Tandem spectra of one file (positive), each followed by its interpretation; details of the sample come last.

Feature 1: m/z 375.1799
top (> 70 %): [375.1791 [C21H27O6+ (precursor)]]
mid (10–30 %): [209.1328 [C16H17+ (C5H10O6 lost)] / 237.1277 [C17H17O+ (C4H10O5 lost)] / 255.1378 [C17H19O2+ (C4H8O4 lost)] / 269.1536 [C18H21O2+ (C3H6O4 lost)] / 283.1325 [C18H19O3+ (C3H8O3 lost)] / 283.1693 [C19H23O2+ (C2H4O4 lost)] / 297.1487 [C19H21O3+ (C2H6O3 lost)] / 315.1590 [C19H23O4+ (C2H4O2 lost)] / 325.1433 [C20H21O4+ (CH6O2 lost)] / 329.1755 [C20H25O4+ (CH2O2 lost)] / 343.1542 [C20H23O5+ (CH4O lost)] / 357.1692 [C21H25O5+ (H2O lost)] / 357.2076]
Result: Ion formula C21H27O6+; adduct and structure open. (p = 1.00). Retention time: 526 s.

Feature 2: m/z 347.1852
top (> 70 %): [347.1852 [C20H27O5+ (precursor)]]
high (30–70 %): [227.1074 [C15H15O2+ (C5H12O3 lost)] / 241.1224 [C16H17O2+ (C4H10O3 lost)] / 241.1589 [C17H21O+ (C3H6O4 lost)] / 269.1535 [C18H21O2+ (C2H6O3 lost)] / 283.1694 [C19H23O2+ (CH2O2 + H2O lost)] / 287.1281 [C17H19O4+ (C3H8O lost)] / 287.1642 [C18H23O3+ (C2H4O2 lost)] / 301.1802 [C19H25O3+ (CH2O2 lost)] / 315.1589 [C19H23O4+ (CH4O lost)] / 329.1748 [C20H25O4+ (H2O lost)]]
mid (10–30 %): [157.1008 [C12H13+ (C8H14O5 lost)] / 213.1272 [C15H17O+ (C5H10O4 lost)] / 255.1382 [C17H19O2+ (C3H8O3 lost)]]
Result: Ion formula C20H27O5+; adduct and structure open. (p = 1.00). Retention time: 525 s.

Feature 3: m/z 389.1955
top (> 70 %): [389.1951 [C22H29O6+ (precursor)]]
high (30–70 %): [371.1852 [C22H27O5+ (H2O lost)]]
mid (10–30 %): [119.0856 [C9H11+] / 241.1224 [C16H17O2+ (C6H12O4 lost)] / 255.1379 [C17H19O2+ (C5H10O4 lost)] / 269.1526 [C18H21O2+ (C4H8O4 lost)] / 283.1364 / 297.1486 [C19H21O3+ (C3H8O3 lost)] / 311.1639 [C20H23O3+ (C2H6O3 lost)] / 325.1801 [C21H25O3+ (CH2O2 + H2O lost)] / 329.1380 [C19H21O5+ (C3H8O lost)] / 329.1747 [C20H25O4+ (C2H4O2 lost)] / 339.1590 [C21H23O4+ (CH6O2 lost)] / 343.1904 [C21H27O4+ (CH2O2 lost)]]
Result: Ion formula C22H29O6+; adduct and structure open. (p = 1.00). Retention time: 516 s.

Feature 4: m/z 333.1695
top (> 70 %): [333.1692 [C19H25O5+ (precursor)]]
high (30–70 %): [157.1012 [C12H13+ (C7H12O5 lost)] / 171.1168 [C13H15+ (C6H10O5 lost)] / 213.1273 [C15H17O+ (C4H8O4 lost)] / 227.1431 [C16H19O+ (C3H6O4 lost)] / 255.1379 [C17H19O2+ (C2H6O3 lost)] / 269.1536 [C18H21O2+ (CH2O2 + H2O lost)] / 273.1485 [C17H21O3+ (C2H4O2 lost)] / 287.1642 [C18H23O3+ (CH2O2 lost)] / 315.1590 [C19H23O4+ (H2O lost)]]
mid (10–30 %): [185.1327 [C14H17+ (C5H8O5 lost)] / 259.1331 [C16H19O3+ (C3H6O2 lost)] / 301.1436 [C18H21O4+ (CH4O lost)] / 315.1956]
Result: Ion formula C19H25O5+; adduct and structure open. (p = 1.00). Retention time: 503 s.

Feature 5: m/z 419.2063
top (> 70 %): [419.2057 [C23H31O7+ (precursor)]]
mid (10–30 %): [107.0855 [C8H11+] / 253.1229 [C17H17O2+ (C6H14O5 lost)] / 253.1593 [C18H21O+ (C5H10O6 lost)] / 267.1384 [C18H19O2+ (C5H12O5 lost)] / 281.1533 [C19H21O2+ (C4H10O5 lost)] / 299.1646 [C19H23O3+ (C4H8O4 lost)] / 323.1638 [C21H23O3+ (C2H8O4 lost)] / 341.1745 [C21H25O4+ (C2H6O3 lost)] / 355.1927 / 359.1854 [C21H27O5+ (C2H4O2 lost)] / 369.1698 [C22H25O5+ (CH6O2 lost)] / 387.1830 / 401.1969 [C23H29O6+ (H2O lost)]]
Result: Ion formula C23H31O7+; adduct and structure open. Likely class: Prenol lipids. (p = 1.00). Retention time: 525 s.

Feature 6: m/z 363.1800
top (> 70 %): [285.1484 [C18H21O3+ (C2H6O3 lost)] / 363.1790 [C20H27O6+ (precursor)]]
high (30–70 %): [197.1323 [C15H17+ (C5H10O6 lost)] / 225.1274 [C16H17O+ (C4H10O5 lost)] / 239.1433 [C17H19O+ (C3H8O5 lost)] / 243.1383 [C16H19O2+ (C4H8O4 lost)] / 257.1539 [C17H21O2+ (C3H6O4 lost)] / 271.1330 [C17H19O3+ (C3H8O3 lost)] / 299.1641 [C19H23O3+ (CH2O2 + H2O lost)] / 303.1589 [C18H23O4+ (C2H4O2 lost)] / 313.1436 [C19H21O4+ (CH6O2 lost)] / 317.1747 [C19H25O4+ (CH2O2 lost)] / 331.1543 [C19H23O5+ (CH4O lost)] / 345.1696 [C20H25O5+ (H2O lost)]]
Result: Ion formula C20H27O6+; adduct and structure open. (p = 1.00). Retention time: 512 s.

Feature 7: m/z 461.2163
top (> 70 %): [461.2185 [C25H33O8+ (precursor)]]
mid (10–30 %): [119.0856 [C9H11+] / 121.1014 [C9H13+] / 123.0803 [C8H11O+] / 135.0805 [C9H11O+] / 145.1013 [C11H13+] / 159.0802 [C11H11O+] / 199.1119 [C14H15O+] / 267.1379 [C18H19O2+ (C7H14O6 lost)] / 341.1759 / 369.1697 [C22H25O5+ (C3H8O3 lost)] / 383.1848 [C23H27O5+ (C2H6O3 lost)] / 429.1905 [C24H29O7+ (CH4O lost)] / 443.2060 [C25H31O7+ (H2O lost)]]
Result: Ion formula C25H33O8+; adduct and structure open. (p = 0.99). Retention time: 521 s.

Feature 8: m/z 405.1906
top (> 70 %): [405.1896 [C22H29O7+ (precursor)]]
mid (10–30 %): [225.1275 [C16H17O+ (C6H12O6 lost)] / 239.1429 [C17H19O+ (C5H10O6 lost)] / 267.1380 [C18H19O2+ (C4H10O5 lost)] / 281.1534 [C19H21O2+ (C3H8O5 lost)] / 285.1486 [C18H21O3+ (C4H8O4 lost)] / 295.1328 [C19H19O3+ (C3H10O4 lost)] / 299.1638 [C19H23O3+ (C3H6O4 lost)] / 309.1486 [C20H21O3+ (C2H8O4 lost)] / 327.1589 [C20H23O4+ (C2H6O3 lost)] / 345.1700 [C20H25O5+ (C2H4O2 lost)] / 355.1534 [C21H23O5+ (CH6O2 lost)] / 373.1641 [C21H25O6+ (CH4O lost)] / 387.1779]
Result: Ion formula C22H29O7+; adduct and structure open. (p = 1.00). Retention time: 504 s.

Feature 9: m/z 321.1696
top (> 70 %): [107.0856 [C8H11+] / 321.1699 [C18H25O5+ (precursor)]]
high (30–70 %): [173.0960 [C12H13O+ (C6H12O4 lost)] / 173.1329 [C13H17+ (C5H8O5 lost)] / 201.1274 [C14H17O+ (C4H8O4 lost)] / 215.1426 [C15H19O+ (C3H6O4 lost)] / 229.1227 [C15H17O2+ (C3H8O3 lost)] / 243.1385 [C16H19O2+ (C2H6O3 lost)] / 261.1484 [C16H21O3+ (C2H4O2 lost)] / 275.1644 [C17H23O3+ (CH2O2 lost)] / 303.1590 [C18H23O4+ (H2O lost)]]
mid (10–30 %): [159.1168 [C12H15+ (C6H10O5 lost)] / 215.1072 [C14H15O2+ (C4H10O3 lost)] / 289.1436 [C17H21O4+ (CH4O lost)]]
Result: C18H25O5+; most likely C18H24O5 as [M+H]+. No structure assigned. (p = 0.86). Retention time: 520 s.

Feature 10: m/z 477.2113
top (> 70 %): [477.2104 [C25H33O9+ (precursor)]]
mid (10–30 %): [107.0855 [C8H11+] / 175.1115 [C12H15O+]]
low (≤ 10 %): [95.0854 [C7H11+] / 109.0650 [C7H9O+] / 119.0857 [C9H11+] / 121.1014 [C9H13+] / 133.1012 [C10H13+] / 157.1014 [C12H13+] / 173.0964 [C12H13O+] / 283.1334 [C18H19O3+ (C7H14O6 lost)] / 381.2079 / 445.1831 / 459.1973]
Result: Ion formula C25H33O9+; adduct and structure open. (p = 0.91). Retention time: 519 s.
Ranked candidates: Meroantarctine C, COC(=O)C1C(=O)OC2(C=C(C)C(C)=O)C1(C)CC1OC(=O)C23CCC(OC(C)=O)C(C)(C)C13 as [M+H]+, p=8%; 7-O-Acetylneocaesalpin N, COC(=O)C1C2=CC(=O)OC2(O)CC2C1C(OC(C)=O)CC1(O)C(C)(C)CCC(OC(C)=O)C21C as [M+H-H2O]+, p=4%; something else, p=88%

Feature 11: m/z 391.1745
top (> 70 %): [149.0233 [C8H5O3+]]
high (30–70 %): [391.1731 [C21H27O7+ (precursor)]]
mid (10–30 %): [167.0338 [C8H7O4+] / 313.1428 [C19H21O4+ (C2H6O3 lost)] / 373.2040]
low (≤ 10 %): [211.1120 [C15H15O+ (C6H12O6 lost)] / 225.1279 [C16H17O+ (C5H10O6 lost)] / 243.1379 [C16H19O2+ (C5H8O5 lost)] / 271.1326 [C17H19O3+ (C4H8O4 lost)] / 285.1487 [C18H21O3+ (C3H6O4 lost)] / 313.1800 [C20H25O3+ (CH2O4 lost)] / 331.1539 [C19H23O5+ (C2H4O2 lost)] / 359.1475 / 373.1611]
Result: Ion formula C21H27O7+; adduct and structure open. (p = 1.00). Retention time: 511 s.

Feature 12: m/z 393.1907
top (> 70 %): [393.1893 [C21H29O7+ (precursor)]]
high (30–70 %): [157.1007 [C12H13+] / 241.1227 [C16H17O2+ (C5H12O5 lost)] / 255.1383 [C17H19O2+ (C4H10O5 lost)] / 269.1538 [C18H21O2+ (C3H8O5 lost)] / 273.1484 [C17H21O3+ (C4H8O4 lost)] / 283.1331 [C18H19O3+ (C3H10O4 lost)] / 297.1488 [C19H21O3+ (C2H8O4 lost)] / 301.1432 [C18H21O4+ (C3H8O3 lost)] / 315.1590 [C19H23O4+ (C2H6O3 lost)] / 333.1703 [C19H25O5+ (C2H4O2 lost)] / 343.1542 [C20H23O5+ (CH6O2 lost)] / 361.1635 [C20H25O6+ (CH4O lost)] / 375.1803 [C21H27O6+ (H2O lost)]]
Result: C21H29O7+; most likely C21H28O7 as [M+H]+. No structure assigned. (p = 0.84). Retention time: 515 s.

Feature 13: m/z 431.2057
top (> 70 %): [431.2073 [C24H31O7+ (precursor)]]
mid (10–30 %): [119.0854 [C9H11+] / 159.0805 [C11H11O+] / 159.1171 [C12H15+] / 171.1166 [C13H15+] / 187.1117 [C13H15O+] / 215.1075 [C14H15O2+] / 279.1380 [C19H19O2+ (C5H12O5 lost)] / 325.1805 [C21H25O3+ (C3H6O4 lost)] / 353.1746 [C22H25O4+ (C2H6O3 lost)] / 367.1901 [C23H27O4+ (CH2O2 + H2O lost)] / 371.1858 [C22H27O5+ (C2H4O2 lost)] / 399.1831 / 413.1945 [C24H29O6+ (H2O lost)]]
Result: Ion formula C24H31O7+; adduct and structure open. (p = 0.99). Retention time: 520 s.

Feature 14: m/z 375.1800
top (> 70 %): [375.1791 [C21H27O6+ (precursor)]]
mid (10–30 %): [209.1325 [C16H17+ (C5H10O6 lost)] / 237.1279 [C17H17O+ (C4H10O5 lost)] / 241.1227 [C16H17O2+ (C5H10O4 lost)] / 251.1435 [C18H19O+ (C3H8O5 lost)] / 255.1380 [C17H19O2+ (C4H8O4 lost)] / 269.1538 [C18H21O2+ (C3H6O4 lost)] / 283.1330 [C18H19O3+ (C3H8O3 lost)] / 297.1487 [C19H21O3+ (C2H6O3 lost)] / 315.1591 [C19H23O4+ (C2H4O2 lost)] / 325.1441 [C20H21O4+ (CH6O2 lost)] / 329.1750 [C20H25O4+ (CH2O2 lost)] / 343.1544 [C20H23O5+ (CH4O lost)] / 357.1696 [C21H25O5+ (H2O lost)]]
Result: Ion formula C21H27O6+; adduct and structure open. (p = 1.00). Retention time: 520 s.

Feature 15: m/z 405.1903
top (> 70 %): [405.1894 [C22H29O7+ (precursor)]]
mid (10–30 %): [239.1432 [C17H19O+ (C5H10O6 lost)] / 267.1382 [C18H19O2+ (C4H10O5 lost)] / 281.1534 [C19H21O2+ (C3H8O5 lost)] / 285.1483 [C18H21O3+ (C4H8O4 lost)] / 295.1332 [C19H19O3+ (C3H10O4 lost)] / 299.1637 [C19H23O3+ (C3H6O4 lost)] / 309.1485 [C20H21O3+ (C2H8O4 lost)] / 313.1431 [C19H21O4+ (C3H8O3 lost)] / 327.1590 [C20H23O4+ (C2H6O3 lost)] / 345.1694 [C20H25O5+ (C2H4O2 lost)] / 355.1541 [C21H23O5+ (CH6O2 lost)] / 373.1646 [C21H25O6+ (CH4O lost)] / 387.1768]
Result: C22H29O7+; most likely C22H28O7 as [M+H]+. No structure assigned. (p = 0.84). Retention time: 522 s.

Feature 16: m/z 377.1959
top (> 70 %): [299.1641 [C19H23O3+ (C2H6O3 lost)] / 359.1856 [C21H27O5+ (H2O lost)] / 377.1961 [C21H29O6+ (precursor)]]
high (30–70 %): [229.1223 [C15H17O2+ (C6H12O4 lost)] / 253.1594 [C18H21O+ (C3H8O5 lost)] / 257.1541 [C17H21O2+ (C4H8O4 lost)] / 271.1695 [C18H23O2+ (C3H6O4 lost)] / 281.1536 [C19H21O2+ (C2H8O4 lost)] / 285.1486 [C18H21O3+ (C3H8O3 lost)] / 313.1801 [C20H25O3+ (CH2O2 + H2O lost)] / 317.1751 [C19H25O4+ (C2H4O2 lost)] / 327.1596 [C20H23O4+ (CH6O2 lost)] / 331.1910 [C20H27O4+ (CH2O2 lost)] / 345.1698 [C20H25O5+ (CH4O lost)]]
Result: Ion formula C21H29O6+; adduct and structure open. (p = 1.00). Retention time: 520 s.

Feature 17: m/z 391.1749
top (> 70 %): [149.0233 [C8H5O3+]]
high (30–70 %): [391.1734 [C21H27O7+ (precursor)]]
mid (10–30 %): [167.0341 [C8H7O4+] / 373.2042]
low (≤ 10 %): [171.1166 [C13H15+] / 229.1224 [C15H17O2+ (C6H10O5 lost)] / 253.1228 [C17H17O2+ (C4H10O5 lost)] / 271.1331 [C17H19O3+ (C4H8O4 lost)] / 285.1485 [C18H21O3+ (C3H6O4 lost)] / 313.1434 [C19H21O4+ (C2H6O3 lost)] / 313.1801 [C20H25O3+ (CH2O4 lost)] / 331.1540 [C19H23O5+ (C2H4O2 lost)] / 345.1697 [C20H25O5+ (CH2O2 lost)] / 359.1469]
Result: C21H27O7+; most likely C21H26O7 as [M+H]+. No structure assigned. (p = 0.79). Retention time: 522 s.

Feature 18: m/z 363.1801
top (> 70 %): [363.1790 [C20H27O6+ (precursor)]]
high (30–70 %): [157.1011 [C12H13+] / 171.1168 [C13H15+ (C7H12O6 lost)] / 197.1322 [C15H17+ (C5H10O6 lost)] / 229.1222 [C15H17O2+ (C5H10O4 lost)] / 243.1385 [C16H19O2+ (C4H8O4 lost)] / 257.1536 [C17H21O2+ (C3H6O4 lost)] / 271.1331 [C17H19O3+ (C3H8O3 lost)] / 285.1484 [C18H21O3+ (C2H6O3 lost)] / 299.1639 [C19H23O3+ (CH2O2 + H2O lost)] / 303.1588 [C18H23O4+ (C2H4O2 lost)] / 327.1588 [C20H23O4+ (2 H2O lost)] / 331.1539 [C19H23O5+ (CH4O lost)] / 345.1694 [C20H25O5+ (H2O lost)]]
Result: C20H27O6+; most likely C20H26O6 as [M+H]+. No structure assigned. (p = 0.90). Retention time: 531 s.

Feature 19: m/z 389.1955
top (> 70 %): [389.1953 [C22H29O6+ (precursor)]]
high (30–70 %): [371.1852 [C22H27O5+ (H2O lost)]]
mid (10–30 %): [251.1444 / 255.1379 [C17H19O2+ (C5H10O4 lost)] / 269.1531 [C18H21O2+ (C4H8O4 lost)] / 283.1336 [C18H19O3+ (C4H10O3 lost)] / 283.1694 [C19H23O2+ (C3H6O4 lost)] / 297.1850 [C20H25O2+ (C2H4O4 lost)] / 311.1640 [C20H23O3+ (C2H6O3 lost)] / 325.1800 [C21H25O3+ (CH2O2 + H2O lost)] / 329.1378 [C19H21O5+ (C3H8O lost)] / 329.1752 [C20H25O4+ (C2H4O2 lost)] / 343.1910 [C21H27O4+ (CH2O2 lost)] / 357.1718]
Result: Ion formula C22H29O6+; adduct and structure open. (p = 1.00). Retention time: 523 s.

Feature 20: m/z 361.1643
top (> 70 %): [361.1629 [C20H25O6+ (precursor)]]
mid (10–30 %): [157.1011 [C12H13+] / 171.1168 [C13H15+ (C7H10O6 lost)] / 241.1222 [C16H17O2+ (C4H8O4 lost)] / 255.1380 [C17H19O2+ (C3H6O4 lost)] / 269.1539 [C18H21O2+ (C2H4O4 lost)] / 283.1329 [C18H19O3+ (C2H6O3 lost)] / 283.1692 [C19H23O2+ (CH2O4 lost)] / 297.1488 [C19H21O3+ (CH2O2 + H2O lost)] / 301.1436 [C18H21O4+ (C2H4O2 lost)] / 315.1592 [C19H23O4+ (CH2O2 lost)] / 329.1386 [C19H21O5+ (CH4O lost)] / 343.1535 [C20H23O5+ (H2O lost)] / 343.1908]
Result: Ion formula C20H25O6+; adduct and structure open. (p = 1.00). Retention time: 503 s.

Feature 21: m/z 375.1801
top (> 70 %): [375.1793 [C21H27O6+ (precursor)]]
mid (10–30 %): [209.1328 [C16H17+ (C5H10O6 lost)] / 237.1277 [C17H17O+ (C4H10O5 lost)] / 241.1225 [C16H17O2+ (C5H10O4 lost)] / 251.1429 [C18H19O+ (C3H8O5 lost)] / 255.1382 [C17H19O2+ (C4H8O4 lost)] / 269.1539 [C18H21O2+ (C3H6O4 lost)] / 283.1695 [C19H23O2+ (C2H4O4 lost)] / 297.1486 [C19H21O3+ (C2H6O3 lost)] / 311.1642 [C20H23O3+ (CH2O2 + H2O lost)] / 315.1587 [C19H23O4+ (C2H4O2 lost)] / 329.1746 [C20H25O4+ (CH2O2 lost)] / 343.1544 [C20H23O5+ (CH4O lost)] / 357.1697 [C21H25O5+ (H2O lost)]]
Result: Ion formula C21H27O6+; adduct and structure open. (p = 1.00). Retention time: 508 s.

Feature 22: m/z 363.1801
top (> 70 %): [285.1483 [C18H21O3+ (C2H6O3 lost)] / 363.1793 [C20H27O6+ (precursor)]]
high (30–70 %): [197.1322 [C15H17+ (C5H10O6 lost)] / 229.1218 [C15H17O2+ (C5H10O4 lost)] / 239.1439 [C17H19O+ (C3H8O5 lost)] / 243.1382 [C16H19O2+ (C4H8O4 lost)] / 257.1541 [C17H21O2+ (C3H6O4 lost)] / 271.1330 [C17H19O3+ (C3H8O3 lost)] / 299.1645 [C19H23O3+ (CH2O2 + H2O lost)] / 303.1591 [C18H23O4+ (C2H4O2 lost)] / 317.1744 [C19H25O4+ (CH2O2 lost)] / 327.1587 [C20H23O4+ (2 H2O lost)] / 331.1541 [C19H23O5+ (CH4O lost)] / 345.1693 [C20H25O5+ (H2O lost)]]
Result: C20H27O6+; most likely C20H26O6 as [M+H]+. No structure assigned. (p = 0.89). Retention time: 524 s.

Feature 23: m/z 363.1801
top (> 70 %): [363.1795 [C20H27O6+ (precursor)]]
high (30–70 %): [197.1321 [C15H17+ (C5H10O6 lost)] / 229.1228 [C15H17O2+ (C5H10O4 lost)] / 239.1434 [C17H19O+ (C3H8O5 lost)] / 243.1379 [C16H19O2+ (C4H8O4 lost)] / 257.1536 [C17H21O2+ (C3H6O4 lost)] / 271.1331 [C17H19O3+ (C3H8O3 lost)] / 285.1484 [C18H21O3+ (C2H6O3 lost)] / 299.1643 [C19H23O3+ (CH2O2 + H2O lost)] / 303.1591 [C18H23O4+ (C2H4O2 lost)] / 313.1437 [C19H21O4+ (CH6O2 lost)] / 317.1747 [C19H25O4+ (CH2O2 lost)] / 331.1544 [C19H23O5+ (CH4O lost)] / 345.1694 [C20H25O5+ (H2O lost)]]
Result: Ion formula C20H27O6+; adduct and structure open. (p = 1.00). Retention time: 519 s.

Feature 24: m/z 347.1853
top (> 70 %): [347.1857 [C20H27O5+ (precursor)]]
high (30–70 %): [159.1169 [C12H15+ (C8H12O5 lost)] / 287.1644 [C18H23O3+ (C2H4O2 lost)] / 329.1745 [C20H25O4+ (H2O lost)]]
mid (10–30 %): [201.1279 [C14H17O+ (C6H10O4 lost)] / 227.1076 [C15H15O2+ (C5H12O3 lost)] / 229.1225 [C15H17O2+ (C5H10O3 lost)] / 241.1225 [C16H17O2+ (C4H10O3 lost)] / 241.1587 [C17H21O+ (C3H6O4 lost)] / 247.1327 [C15H19O3+ (C5H8O2 lost)] / 269.1537 [C18H21O2+ (C2H6O3 lost)] / 283.1694 [C19H23O2+ (CH2O2 + H2O lost)] / 287.1282 [C17H19O4+ (C3H8O lost)] / 301.1801 [C19H25O3+ (CH2O2 lost)]]
Result: Ion formula C20H27O5+; adduct and structure open. (p = 1.00). Retention time: 518 s.

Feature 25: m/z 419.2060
top (> 70 %): [419.2083 [C23H31O7+ (precursor)]]
high (30–70 %): [341.1750 [C21H25O4+ (C2H6O3 lost)] / 401.1947 [C23H29O6+ (H2O lost)]]
mid (10–30 %): [119.0857 [C9H11+] / 157.1013 [C12H13+] / 197.1328 [C15H17+] / 281.1533 [C19H21O2+ (C4H10O5 lost)] / 285.1484 [C18H21O3+ (C5H10O4 lost)] / 313.1799 [C20H25O3+ (C3H6O4 lost)] / 323.1648 [C21H23O3+ (C2H8O4 lost)] / 327.1590 [C20H23O4+ (C3H8O3 lost)] / 359.1863 [C21H27O5+ (C2H4O2 lost)] / 369.1703 [C22H25O5+ (CH6O2 lost)] / 387.1859]
Result: Ion formula C23H31O7+; adduct and structure open. (p = 1.00). Retention time: 509 s.

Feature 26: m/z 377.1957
top (> 70 %): [299.1642 [C19H23O3+ (C2H6O3 lost)] / 359.1858 [C21H27O5+ (H2O lost)] / 377.1964 [C21H29O6+ (precursor)]]
high (30–70 %): [171.1171 [C13H15+] / 239.1430 [C17H19O+ (C4H10O5 lost)] / 271.1694 [C18H23O2+ (C3H6O4 lost)] / 281.1534 [C19H21O2+ (C2H8O4 lost)] / 285.1484 [C18H21O3+ (C3H8O3 lost)] / 313.1798 [C20H25O3+ (CH2O2 + H2O lost)] / 317.1748 [C19H25O4+ (C2H4O2 lost)] / 327.1591 [C20H23O4+ (CH6O2 lost)] / 331.1908 [C20H27O4+ (CH2O2 lost)] / 341.1740 [C21H25O4+ (2 H2O lost)] / 345.1702 [C20H25O5+ (CH4O lost)]]
Result: Ion formula C21H29O6+; adduct and structure open. (p = 1.00). Retention time: 508 s.

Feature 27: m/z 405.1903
top (> 70 %): [405.1894 [C22H29O7+ (precursor)]]
mid (10–30 %): [107.0856 [C8H11+] / 267.1384 [C18H19O2+ (C4H10O5 lost)] / 285.1487 [C18H21O3+ (C4H8O4 lost)] / 299.1640 [C19H23O3+ (C3H6O4 lost)] / 309.1485 [C20H21O3+ (C2H8O4 lost)] / 313.1432 [C19H21O4+ (C3H8O3 lost)] / 327.1588 [C20H23O4+ (C2H6O3 lost)] / 341.1752 [C21H25O4+ (CH2O2 + H2O lost)] / 345.1704 [C20H25O5+ (C2H4O2 lost)] / 355.1536 [C21H23O5+ (CH6O2 lost)] / 359.1852 [C21H27O5+ (CH2O2 lost)] / 373.1651 [C21H25O6+ (CH4O lost)] / 387.1749]
Result: Ion formula C22H29O7+; adduct and structure open. (p = 1.00). Retention time: 516 s.

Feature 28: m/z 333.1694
top (> 70 %): [333.1691 [C19H25O5+ (precursor)]]
high (30–70 %): [145.1009 [C11H13+ (C8H12O5 lost)] / 157.1012 [C12H13+ (C7H12O5 lost)] / 159.1167 [C12H15+ (C7H10O5 lost)] / 171.1167 [C13H15+ (C6H10O5 lost)] / 185.1324 [C14H17+ (C5H8O5 lost)] / 213.1273 [C15H17O+ (C4H8O4 lost)] / 227.1431 [C16H19O+ (C3H6O4 lost)] / 255.1381 [C17H19O2+ (C2H6O3 lost)] / 273.1484 [C17H21O3+ (C2H4O2 lost)] / 287.1644 [C18H23O3+ (CH2O2 lost)] / 315.1588 [C19H23O4+ (H2O lost)] / 315.1960]
mid (10–30 %): [269.1535 [C18H21O2+ (CH2O2 + H2O lost)]]
Result: Ion formula C19H25O5+; adduct and structure open. (p = 1.00). Retention time: 529 s.

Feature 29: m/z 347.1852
top (> 70 %): [347.1852 [C20H27O5+ (precursor)]]
high (30–70 %): [157.1013 [C12H13+ (C8H14O5 lost)] / 227.1066 [C15H15O2+ (C5H12O3 lost)] / 269.1538 [C18H21O2+ (C2H6O3 lost)] / 283.1696 [C19H23O2+ (CH2O2 + H2O lost)] / 287.1281 [C17H19O4+ (C3H8O lost)] / 287.1642 [C18H23O3+ (C2H4O2 lost)] / 301.1798 [C19H25O3+ (CH2O2 lost)] / 315.1593 [C19H23O4+ (CH4O lost)] / 329.1746 [C20H25O4+ (H2O lost)]]
mid (10–30 %): [171.1170 [C13H15+ (C7H12O5 lost)] / 199.1115 [C14H15O+ (C6H12O4 lost)] / 227.1428 [C16H19O+ (C4H8O4 lost)] / 241.1225 [C16H17O2+ (C4H10O3 lost)]]
Result: Ion formula C20H27O5+; adduct and structure open. (p = 1.00). Retention time: 531 s.

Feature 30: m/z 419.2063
top (> 70 %): [419.2075 [C23H31O7+ (precursor)]]
mid (10–30 %): [211.1124 [C15H15O+] / 253.1228 [C17H17O2+ (C6H14O5 lost)] / 267.1382 [C18H19O2+ (C5H12O5 lost)] / 281.1535 [C19H21O2+ (C4H10O5 lost)] / 295.1691 [C20H23O2+ (C3H8O5 lost)] / 313.1803 [C20H25O3+ (C3H6O4 lost)] / 323.1642 [C21H23O3+ (C2H8O4 lost)] / 341.1745 [C21H25O4+ (C2H6O3 lost)] / 355.1900 [C22H27O4+ (CH2O2 + H2O lost)] / 359.1850 [C21H27O5+ (C2H4O2 lost)] / 369.1699 [C22H25O5+ (CH6O2 lost)] / 387.1832 / 401.1962 [C23H29O6+ (H2O lost)]]
Result: Ion formula C23H31O7+; adduct and structure open. (p = 0.99). Retention time: 503 s.

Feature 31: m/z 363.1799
top (> 70 %): [363.1794 [C20H27O6+ (precursor)]]
high (30–70 %): [197.1327 [C15H17+ (C5H10O6 lost)] / 225.1277 [C16H17O+ (C4H10O5 lost)] / 243.1381 [C16H19O2+ (C4H8O4 lost)] / 257.1538 [C17H21O2+ (C3H6O4 lost)] / 271.1328 [C17H19O3+ (C3H8O3 lost)] / 271.1693 [C18H23O2+ (C2H4O4 lost)] / 285.1486 [C18H21O3+ (C2H6O3 lost)] / 299.1637 [C19H23O3+ (CH2O2 + H2O lost)] / 303.1590 [C18H23O4+ (C2H4O2 lost)] / 313.1434 [C19H21O4+ (CH6O2 lost)] / 317.1750 [C19H25O4+ (CH2O2 lost)] / 331.1543 [C19H23O5+ (CH4O lost)] / 345.1698 [C20H25O5+ (H2O lost)]]
Result: Ion formula C20H27O6+; adduct and structure open. (p = 1.00). Retention time: 506 s.

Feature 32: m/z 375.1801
top (> 70 %): [375.1793 [C21H27O6+ (precursor)]]
high (30–70 %): [297.1487 [C19H21O3+ (C2H6O3 lost)] / 357.1694 [C21H25O5+ (H2O lost)]]
mid (10–30 %): [223.1482 [C17H19+ (C4H8O6 lost)] / 227.1074 [C15H15O2+ (C6H12O4 lost)] / 241.1227 [C16H17O2+ (C5H10O4 lost)] / 255.1384 [C17H19O2+ (C4H8O4 lost)] / 269.1537 [C18H21O2+ (C3H6O4 lost)] / 283.1328 [C18H19O3+ (C3H8O3 lost)] / 311.1640 [C20H23O3+ (CH2O2 + H2O lost)] / 315.1588 [C19H23O4+ (C2H4O2 lost)] / 325.1438 [C20H21O4+ (CH6O2 lost)] / 329.1748 [C20H25O4+ (CH2O2 lost)] / 343.1536 [C20H23O5+ (CH4O lost)]]
Result: Ion formula C21H27O6+; adduct and structure open. (p = 1.00). Retention time: 502 s.

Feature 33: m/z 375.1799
top (> 70 %): [375.1791 [C21H27O6+ (precursor)]]
high (30–70 %): [297.1486 [C19H21O3+ (C2H6O3 lost)]]
mid (10–30 %): [157.1015 [C12H13+] / 209.1327 [C16H17+ (C5H10O6 lost)] / 237.1283 [C17H17O+ (C4H10O5 lost)] / 241.1220 [C16H17O2+ (C5H10O4 lost)] / 255.1382 [C17H19O2+ (C4H8O4 lost)] / 269.1537 [C18H21O2+ (C3H6O4 lost)] / 311.1639 [C20H23O3+ (CH2O2 + H2O lost)] / 315.1593 [C19H23O4+ (C2H4O2 lost)] / 325.1432 [C20H21O4+ (CH6O2 lost)] / 329.1745 [C20H25O4+ (CH2O2 lost)] / 343.1506 / 357.1689 [C21H25O5+ (H2O lost)]]
Result: Ion formula C21H27O6+; adduct and structure open. (p = 1.00). Retention time: 514 s.

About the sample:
Source given for the study: environmental samples
Mass spectrometer: Q Exactive
Method: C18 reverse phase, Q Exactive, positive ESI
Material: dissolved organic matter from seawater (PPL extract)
Extract: solid phase extraction (PPL), methanol
Title: Lab ETNP 2017 and 2018
Repository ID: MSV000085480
